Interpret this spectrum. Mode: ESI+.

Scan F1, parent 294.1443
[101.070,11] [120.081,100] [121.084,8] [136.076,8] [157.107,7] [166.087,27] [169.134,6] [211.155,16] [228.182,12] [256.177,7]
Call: Ion C14H20N3O4+, likely [M+H]+ of C14H19N3O4; structure open. Confidence 0.92. RT 1.3 min.
Peak formulas, by exact mass: 169.134 = C9H17N2O+ | 166.087 = C9H12NO2+ | 136.076 = C8H10NO+ | 120.081 = C8H10N+ | 101.070 = C4H9N2O+

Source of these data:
Source given for the study: animalia
Acquired on: maXis
Preparation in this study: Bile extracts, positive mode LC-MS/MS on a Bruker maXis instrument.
Method: positive mode LC-MS/MS, maXis
Material: bile
Title: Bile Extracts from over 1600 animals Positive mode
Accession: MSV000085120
